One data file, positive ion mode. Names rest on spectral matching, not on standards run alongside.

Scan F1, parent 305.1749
95.0854  12 [C7H11+]
107.0856  13 [C8H11+]
109.0645  17 [C7H9O+]
109.1011  27 [C8H13+]
119.0857  12 [C9H11+]
121.1009  14 [C9H13+]
123.0805  11 [C8H11O+]
123.1169  16 [C9H15+]
137.0601  13 [C8H9O2+]
145.1013  18 [C11H13+]
147.0807  11 [C10H11O+]
149.0962  12 [C10H13O+]
151.0756  11 [C9H11O2+]
157.1013  15 [C12H13+]
159.1171  14 [C12H15+]
161.0962  14 [C11H13O+]
163.0757  13 [C10H11O2+]
164.9372  25
171.1167  13 [C13H15+]
185.0963  11 [C13H13O+]
187.1119  12 [C13H15O+]
189.0912  14 [C12H13O2+]
201.1269  13 [C14H17O+]
203.1068  19 [C13H15O2+]
205.1231  13 [C13H17O2+]
227.1427  21 [C16H19O+]
229.1226  14 [C15H17O2+]
241.1588  11 [C17H21O+]
245.1538  23 [C16H21O2+]
259.1701  22 [C17H23O2+]
269.1534  12 [C18H21O2+]
273.1491  17 [C17H21O3+]
287.0463  22
287.1285  12
287.1641  60 [C18H23O3+]
305.1747  100 [C18H25O4+ (precursor)]
ID: The ion is C18H25O4+. Eluted at 7.7 min.
Candidates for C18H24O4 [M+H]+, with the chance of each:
  C=C1CCC(C2CC(=O)OC2=O)C(=O)CCC2C1CC2(C)C: 20%
  other: 80%

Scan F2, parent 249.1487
83.0857  6 [C6H11+]
95.0492  100 [C6H7O+]
107.0856  6 [C8H11+]
111.0805  12 [C7H11O+]
123.0441  4
153.0912  9 [C9H13O2+]
165.0911  3
191.1068  4 [C12H15O2+]
207.1382  8 [C13H19O2+]
231.1378  3
249.1489  22 [C15H21O3+ (precursor)]
ID: The ion is C15H21O3+. Eluted at 7.7 min.

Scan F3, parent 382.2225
81.0701  17 [C6H9+]
93.0699  16 [C7H9+]
95.0492  15 [C6H7O+]
95.0858  16 [C7H11+]
107.0856  23 [C8H11+]
109.0650  19 [C7H9O+]
109.1013  16 [C8H13+]
121.1013  17 [C9H13+]
123.0441  17 [C7H7O2+]
123.0805  19 [C8H11O+]
135.0803  15 [C9H11O+]
145.1011  18 [C11H13+]
149.0965  18 [C10H13O+]
155.1065  25 [C9H15O2+]
161.0965  16 [C11H13O+]
175.1118  17 [C12H15O+]
219.1020  34 [C13H15O3+]
220.1098  29 [C13H16O3+•]
283.1702  28 [C19H23O2+]
287.1279  16 [C17H19O4+]
287.1642  28 [C18H23O3+]
301.1796  48 [C19H25O3+]
305.1388  17 [C17H21O5+]
305.1749  20 [C18H25O4+]
307.1539  45 [C17H23O5+]
311.1644  16 [C20H23O3+]
319.1537  26 [C18H23O5+]
319.1909  56 [C19H27O4+]
329.1746  59 [C20H25O4+]
333.1699  18 [C19H25O5+]
347.0138  27
347.1482  29
347.1857  100 [C20H27O5+]
365.0258  23
365.1584  31
365.1962  69 [C20H29O6+]
ID: C20H32NO6+; most likely C20H28O6 as [M+NH4]+. No structure assigned. Eluted at 7.8 min.

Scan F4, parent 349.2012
81.0702  15 [C6H9+]
95.0493  14 [C6H7O+]
95.0854  9 [C7H11+]
107.0856  32 [C8H11+]
109.0648  13 [C7H9O+]
119.0856  13 [C9H11+]
121.1015  10 [C9H13+]
123.0804  13 [C8H11O+]
125.0964  17 [C8H13O+]
133.1010  12 [C10H13+]
135.0807  13 [C9H11O+]
137.0961  11 [C9H13O+]
141.0543  14 [C7H9O3+]
145.1017  12 [C11H13+]
151.0755  36 [C9H11O2+]
157.1017  10 [C12H13+]
159.1168  11 [C12H15+]
161.0960  13 [C11H13O+]
163.1113  10 [C11H15O+]
165.0913  9 [C10H13O2+]
177.0914  12 [C11H13O2+]
179.1066  29 [C11H15O2+]
187.1119  10 [C13H15O+]
189.1273  12 [C13H17O+]
215.1069  16 [C14H15O2+]
229.1232  10 [C15H17O2+]
257.1167  10
271.1693  12 [C18H23O2+]
275.1277  12 [C16H19O4+]
285.1851  10 [C19H25O2+]
289.1799  9 [C18H25O3+]
293.1388  20 [C16H21O5+]
313.1798  17 [C20H25O3+]
331.1537  16
331.1906  46 [C20H27O4+]
349.2010  100 [C20H29O5+ (precursor)]
ID: The ion is C20H29O5+. Eluted at 7.8 min.

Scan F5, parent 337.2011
93.0701  3
97.0285  23 [C5H5O2+]
99.0443  4 [C5H7O2+]
107.0855  3
123.0805  4 [C8H11O+]
129.0546  4 [C6H9O3+]
133.1015  4 [C10H13+]
151.0755  30 [C9H11O2+]
153.0912  6 [C9H13O2+]
161.0961  4 [C11H13O+]
173.1328  3
175.1117  4 [C12H15O+]
179.0708  3
189.1274  11 [C13H17O+]
207.1382  16 [C13H19O2+]
217.1227  5 [C14H17O2+]
235.1331  85 [C14H19O3+]
287.1641  3
305.1742  8 [C18H25O4+]
319.1907  5 [C19H27O4+]
337.2010  100 [C19H29O5+ (precursor)]
ID: The ion is C19H29O5+. Eluted at 7.8 min.

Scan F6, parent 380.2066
81.0701  12 [C6H9+]
83.0495  11 [C5H7O+]
93.0699  10 [C7H9+]
95.0492  11 [C6H7O+]
95.0855  13 [C7H11+]
97.0650  10 [C6H9O+]
107.0856  12 [C8H11+]
109.0648  14 [C7H9O+]
121.1011  11 [C9H13+]
135.0804  12 [C9H11O+]
145.1013  13 [C11H13+]
161.0963  12 [C11H13O+]
171.1168  12 [C13H15+]
173.1328  11 [C13H17+]
243.1386  12 [C16H19O2+]
253.1598  10 [C18H21O+]
255.1749  10 [C18H23O+]
257.1530  16 [C17H21O2+]
271.1693  28 [C18H23O2+]
281.1540  15 [C19H21O2+]
285.1486  20 [C18H21O3+]
299.1642  46 [C19H23O3+]
299.2005  12
303.1591  17 [C18H23O4+]
317.1382  13 [C18H21O5+]
317.1747  56 [C19H25O4+]
327.1590  32 [C20H23O4+]
327.1964  13
331.1535  17 [C19H23O5+]
345.1330  14
345.1700  93 [C20H25O5+]
345.2065  19
363.1436  16
363.1803  100 [C20H27O6+]
363.2177  12
380.2080  26 [C20H30NO6+ (precursor)]
ID: C20H30NO6+; most likely C20H26O6 as [M+NH4]+. No structure assigned. Eluted at 7.8 min.

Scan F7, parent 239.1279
81.0701  5 [C6H9+]
89.0598  4 [C4H9O2+]
91.0543  4 [C7H7+]
93.0699  5 [C7H9+]
95.0856  5 [C7H11+]
101.0234  6 [C4H5O3+]
105.0700  10 [C8H9+]
107.0856  11 [C8H11+]
109.0649  8 [C7H9O+]
109.1013  9 [C8H13+]
119.0856  16 [C9H11+]
121.1012  4
123.0805  8 [C8H11O+]
123.1169  5 [C9H15+]
133.1013  25 [C10H13+]
135.0806  8 [C9H11O+]
135.1170  4
137.0599  4
137.0962  19 [C9H13O+]
139.1119  8 [C9H15O+]
147.0808  9 [C10H11O+]
149.0961  5 [C10H13O+]
151.1119  28 [C10H15O+]
161.0963  19 [C11H13O+]
163.1120  20 [C11H15O+]
165.0912  67 [C10H13O2+]
179.1069  30 [C11H15O2+]
180.1146  33 [C11H16O2+•]
189.0916  5 [C12H13O2+]
193.1225  61 [C12H17O2+]
195.0804  5
197.1172  5 [C11H17O3+]
207.1018  100 [C12H15O3+]
209.1174  4
221.1541  5
239.1278  94 [C13H19O4+ (precursor)]
ID: C13H19O4+; most likely C13H18O4 as [M+H]+. No structure assigned. Eluted at 7.8 min.

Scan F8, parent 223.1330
81.0699  10 [C6H9+]
83.0492  10 [C5H7O+]
83.0857  31 [C6H11+]
93.0700  9 [C7H9+]
95.0856  12 [C7H11+]
97.0285  12 [C5H5O2+]
99.0441  9 [C5H7O2+]
105.0700  6 [C8H9+]
107.0856  86 [C8H11+]
109.0650  6 [C7H9O+]
109.1013  100 [C8H13+]
119.0854  9 [C9H11+]
121.1014  14 [C9H13+]
123.0806  7 [C8H11O+]
125.0962  88 [C8H13O+]
127.1120  7 [C8H15O+]
135.1169  11 [C10H15+]
137.0966  8 [C9H13O+]
139.0757  9 [C8H11O2+]
139.1117  6 [C9H15O+]
145.1014  14 [C11H13+]
149.0235  17
149.0418  9
149.0966  7 [C10H13O+]
159.1170  17 [C12H15+]
163.0577  36
163.1118  26 [C11H15O+]
165.0913  14 [C10H13O2+]
172.1250  6
177.0732  13
177.1271  11 [C12H17O+]
181.1224  56 [C11H17O2+]
191.1067  5 [C12H15O2+]
205.1225  22 [C13H17O2+]
206.1127  7
223.1335  63 [C13H19O3+ (precursor)]
ID: The ion is C13H19O3+. Eluted at 7.9 min.

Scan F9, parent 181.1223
79.0543  2 [C6H7+]
81.0700  3 [C6H9+]
83.0493  3
83.0858  2 [C6H11+]
91.0540  1 [C7H7+]
93.0700  7 [C7H9+]
95.0491  2
95.0855  6 [C7H11+]
97.0648  2 [C6H9O+]
105.0699  1 [C8H9+]
107.0491  1 [C7H7O+]
107.0856  13 [C8H11+]
109.0649  1
111.0439  1 [C6H7O2+]
111.0804  1
111.9684  1
119.0856  1 [C9H11+]
121.0648  4 [C8H9O+]
121.1012  10 [C9H13+]
123.0805  6 [C8H11O+]
125.0598  11 [C7H9O2+]
135.0807  3
135.1169  24 [C10H15+]
137.1324  1 [C10H17+]
139.0755  4 [C8H11O2+]
145.1015  7 [C11H13+]
149.0959  2
153.1276  1 [C10H17O+]
163.0754  1
163.1119  25 [C11H15O+]
181.1224  100 [C11H17O2+ (precursor)]
ID: Neutral formula C11H16O2 ([M+H]+); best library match Dihydroactinidiolide, SMILES CC1(C)CCCC2(C)OC(=O)C=C12. Co-elutes with F8, which gives this ion as a fragment: possibly formed in the source. Eluted at 7.9 min.

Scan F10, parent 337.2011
81.0701  3
85.0649  3
93.0699  3
95.0493  3
95.0854  4 [C7H11+]
97.0285  24 [C5H5O2+]
107.0857  5 [C8H11+]
109.0648  4 [C7H9O+]
109.1012  5 [C8H13+]
114.0675  4
119.0856  4 [C9H11+]
121.1013  3
123.0804  5 [C8H11O+]
129.0545  4 [C6H9O3+]
131.0856  3
133.1013  5 [C10H13+]
135.0804  6 [C9H11O+]
151.0755  30 [C9H11O2+]
161.0963  4 [C11H13O+]
163.1119  3
171.1163  3
175.1121  7 [C12H15O+]
179.0710  4 [C10H11O3+]
189.1274  10 [C13H17O+]
203.1072  3
207.1380  15 [C13H19O2+]
217.1231  5 [C14H17O2+]
235.1331  87 [C14H19O3+]
273.1844  3
287.1655  5
301.1787  3
305.1750  12 [C18H25O4+]
319.1538  5
319.1903  7 [C19H27O4+]
320.1562  4
337.2010  100 [C19H29O5+ (precursor)]
ID: The ion is C19H29O5+. Eluted at 7.9 min.

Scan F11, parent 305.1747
81.0703  5 [C6H9+]
109.0648  7 [C7H9O+]
109.1013  5 [C8H13+]
119.0854  6 [C9H11+]
121.1013  6 [C9H13+]
123.0805  8 [C8H11O+]
131.0856  6 [C10H11+]
133.1012  6 [C10H13+]
135.0806  9 [C9H11O+]
137.0597  5 [C8H9O2+]
147.0804  5 [C10H11O+]
149.0600  13 [C9H9O2+]
151.0756  36 [C9H11O2+]
157.1016  6 [C12H13+]
159.1168  5 [C12H15+]
161.0962  9 [C11H13O+]
163.0755  16 [C10H11O2+]
173.1323  6 [C13H17+]
185.1324  6 [C14H17+]
187.1122  6 [C13H15O+]
189.0910  9 [C12H13O2+]
189.1275  10 [C13H17O+]
203.1069  8 [C13H15O2+]
205.1223  12 [C13H17O2+]
207.1381  12 [C13H19O2+]
221.1173  7 [C13H17O3+]
227.1435  11 [C16H19O+]
229.1237  5
231.1018  12 [C14H15O3+]
241.1587  6 [C17H21O+]
245.1538  11 [C16H21O2+]
249.1120  7 [C14H17O4+]
259.1688  8 [C17H23O2+]
269.1534  7 [C18H21O2+]
287.1640  22 [C18H23O3+]
305.1745  100 [C18H25O4+ (precursor)]
ID: The ion is C18H25O4+. Eluted at 7.9 min.

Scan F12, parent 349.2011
81.0701  20 [C6H9+]
83.0493  13 [C5H7O+]
95.0492  19 [C6H7O+]
95.0855  18 [C7H11+]
99.0442  19 [C5H7O2+]
105.0699  16 [C8H9+]
107.0856  28 [C8H11+]
109.0649  23 [C7H9O+]
109.1012  15 [C8H13+]
119.0854  16 [C9H11+]
121.1013  15 [C9H13+]
123.0807  17 [C8H11O+]
133.1010  16 [C10H13+]
135.0805  15 [C9H11O+]
145.1013  14 [C11H13+]
147.0805  15 [C10H11O+]
151.0756  68 [C9H11O2+]
157.1012  16 [C12H13+]
159.1169  16 [C12H15+]
161.0958  23 [C11H13O+]
177.0913  14 [C11H13O2+]
187.1115  20 [C13H15O+]
189.1276  23 [C13H17O+]
201.1276  14 [C14H17O+]
215.1070  29 [C14H15O2+]
229.1228  16 [C15H17O2+]
247.1326  15 [C15H19O3+]
257.1171  18
271.1692  18 [C18H23O2+]
275.1284  18 [C16H19O4+]
285.1850  25 [C19H25O2+]
293.1380  28 [C16H21O5+]
313.1803  37 [C20H25O3+]
331.1540  15
331.1908  60 [C20H27O4+]
349.2006  100 [C20H29O5+ (precursor)]
ID: C20H29O5+; most likely C20H28O5 as [M+H]+. No structure assigned. Eluted at 7.9 min.

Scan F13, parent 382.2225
81.0701  4 [C6H9+]
93.0700  3
95.0858  5 [C7H11+]
97.0650  4 [C6H9O+]
109.0647  4
109.1014  3
113.0962  8 [C7H13O+]
125.0599  7 [C7H9O2+]
133.1015  4 [C10H13+]
135.1167  4 [C10H15+]
139.0756  8 [C8H11O2+]
145.1012  3
147.1169  8 [C11H15+]
151.0756  4 [C9H11O2+]
155.1068  25 [C9H15O2+]
161.1325  5 [C12H17+]
191.1069  4
193.1226  5 [C12H17O2+]
195.1378  8 [C12H19O2+]
217.1227  7 [C14H17O2+]
219.1021  4
221.1173  3
245.1174  4
245.1898  4
255.1743  6 [C18H23O+]
259.1693  4
273.1850  19 [C18H25O2+]
283.1700  8 [C19H23O2+]
287.1646  4
291.1957  18 [C18H27O3+]
301.1798  24 [C19H25O3+]
319.1900  20 [C19H27O4+]
329.1749  7 [C20H25O4+]
347.1857  100 [C20H27O5+]
365.0263  3
365.1966  53 [C20H29O6+]
ID: C20H32NO6+; most likely C20H28O6 as [M+NH4]+. No structure assigned. Eluted at 7.9 min.

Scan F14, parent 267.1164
84.0810  4 [C5H10N+]
86.0966  12 [C5H12N+]
91.0543  5 [C7H7+]
109.0650  8 [C7H9O+]
111.0919  1 [C6H11N2+]
114.0914  3 [C6H12NO+]
119.0605  3 [C7H7N2+]
155.0163  14 [C7H7O2S+]
175.0540  2 [C6H11N2O2S+]
189.1274  1 [C13H17O+]
207.1374  1 [C13H19O2+]
231.1381  1
235.1329  1
240.1056  2 [C12H18NO2S+]
249.1487  1
267.1165  100 [C13H19N2O2S+ (precursor)]
ID: C13H19N2O2S+; most likely C13H18N2O2S as [M+H]+. No structure assigned. Class: Benzene and substituted derivatives. Eluted at 7.9 min.
Candidates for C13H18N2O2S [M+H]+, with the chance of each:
  Cc1ccc(S(=O)(=O)N=CN2CCCCC2)cc1: 13%
  other: 87%

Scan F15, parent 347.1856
81.0701  7 [C6H9+]
95.0491  7 [C6H7O+]
95.0856  8 [C7H11+]
107.0855  13 [C8H11+]
109.0648  10 [C7H9O+]
109.1013  7 [C8H13+]
111.0440  7 [C6H7O2+]
119.0857  7 [C9H11+]
123.0805  6 [C8H11O+]
125.0599  6 [C7H9O2+]
135.0802  9 [C9H11O+]
143.0860  7 [C11H11+]
145.1013  6 [C11H13+]
149.0960  7 [C10H13O+]
159.1171  7 [C12H15+]
161.0962  6 [C11H13O+]
163.0756  8 [C10H11O2+]
171.1170  6 [C13H15+]
175.1118  6 [C12H15O+]
177.0912  7 [C11H13O2+]
193.0863  6 [C11H13O3+]
201.1270  6 [C14H17O+]
205.1224  17 [C13H17O2+]
213.1278  6 [C15H17O+]
217.1223  7 [C14H17O2+]
227.1069  6 [C15H15O2+]
245.1166  7 [C15H17O3+]
269.1536  7 [C18H21O2+]
283.1687  10 [C19H23O2+]
287.1648  8 [C18H23O3+]
291.1233  50 [C16H19O5+]
301.1806  10 [C19H25O3+]
311.1670  9
329.1744  26 [C20H25O4+]
330.2788  13
347.1852  100 [C20H27O5+ (precursor)]
ID: The ion is C20H27O5+. Eluted at 8.0 min.

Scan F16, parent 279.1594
81.0701  11 [C6H9+]
95.0492  13 [C6H7O+]
97.0648  8 [C6H9O+]
105.0699  8 [C8H9+]
107.0854  12 [C8H11+]
109.0649  11 [C7H9O+]
109.1015  18 [C8H13+]
119.0856  10 [C9H11+]
121.1012  9 [C9H13+]
123.0805  8 [C8H11O+]
131.0856  10 [C10H11+]
133.1011  10 [C10H13+]
135.0804  9 [C9H11O+]
145.1016  12 [C11H13+]
149.0235  68 [C8H5O3+]
155.1066  9 [C9H15O2+]
159.0806  8 [C11H11O+]
159.1171  13 [C12H15+]
163.0754  10 [C10H11O2+]
173.0960  9 [C12H13O+]
173.1326  12 [C13H17+]
175.1125  9 [C12H15O+]
177.0909  11 [C11H13O2+]
187.1482  8 [C14H19+]
201.1277  12 [C14H17O+]
205.1216  8 [C13H17O2+]
215.1439  10 [C15H19O+]
219.1021  9 [C13H15O3+]
219.1372  14 [C14H19O2+]
229.1228  9 [C15H17O2+]
233.1543  16 [C15H21O2+]
243.1392  14
247.1332  16 [C15H19O3+]
261.1492  42 [C16H21O3+]
261.1853  10
279.1585  100 [C16H23O4+ (precursor)]
ID: C16H23O4+; most likely C16H22O4 as [M+H]+. No structure assigned. Eluted at 8.0 min.
Candidates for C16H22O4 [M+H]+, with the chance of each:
  Dibutyl phthalate, CCCCOC(=O)c1ccccc1C(=O)OCCCC: 12%
  other: 88%

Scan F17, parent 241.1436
81.0702  5 [C6H9+]
93.0700  12 [C7H9+]
95.0856  10 [C7H11+]
99.0442  5 [C5H7O2+]
105.0701  5 [C8H9+]
107.0856  28 [C8H11+]
109.1012  9 [C8H13+]
119.0857  15 [C9H11+]
121.1013  98 [C9H13+]
123.0805  12 [C8H11O+]
125.0600  4
125.0962  37 [C8H13O+]
133.1013  10 [C10H13+]
135.0809  4 [C9H11O+]
135.1169  100 [C10H15+]
137.0965  4
139.0754  6 [C8H11O2+]
145.1013  17 [C11H13+]
149.0964  4
153.0912  6 [C9H13O2+]
153.1275  12 [C10H17O+]
159.1171  13 [C12H15+]
161.0961  7 [C11H13O+]
163.1119  49 [C11H15O+]
165.0912  13 [C10H13O2+]
167.0705  7 [C9H11O3+]
169.0858  4 [C9H13O3+]
177.1275  21 [C12H17O+]
179.1067  6 [C11H15O2+]
181.1224  32 [C11H17O2+]
187.1120  4 [C13H15O+]
195.1381  6 [C12H19O2+]
205.1225  49 [C13H17O2+]
209.1175  5 [C12H17O3+]
223.1329  36 [C13H19O3+]
241.1434  63 [C13H21O4+ (precursor)]
ID: C13H21O4+; most likely C13H20O4 as [M+H]+. No structure assigned. Eluted at 8.0 min.

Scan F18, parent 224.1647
110.0601  3
138.0914  8 [C8H12NO+]
150.0915  3
152.1071  4 [C9H14NO+]
163.0995  3
164.1071  21 [C10H14NO+]
178.1225  5 [C11H16NO+]
206.1541  71 [C13H20NO+]
224.1647  100 [C13H22NO2+ (precursor)]
ID: C13H22NO2+; most likely C13H21NO2 as [M+H]+. No structure assigned. Eluted at 8.1 min.

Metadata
Source given for the study: Ocean Environmental Samples
Mass spectrometer: Q Exactive
Run details: method: Q Exactive LC-MS
Study: 220420 PlumesBlooms EnvMetabOrbi
Accession: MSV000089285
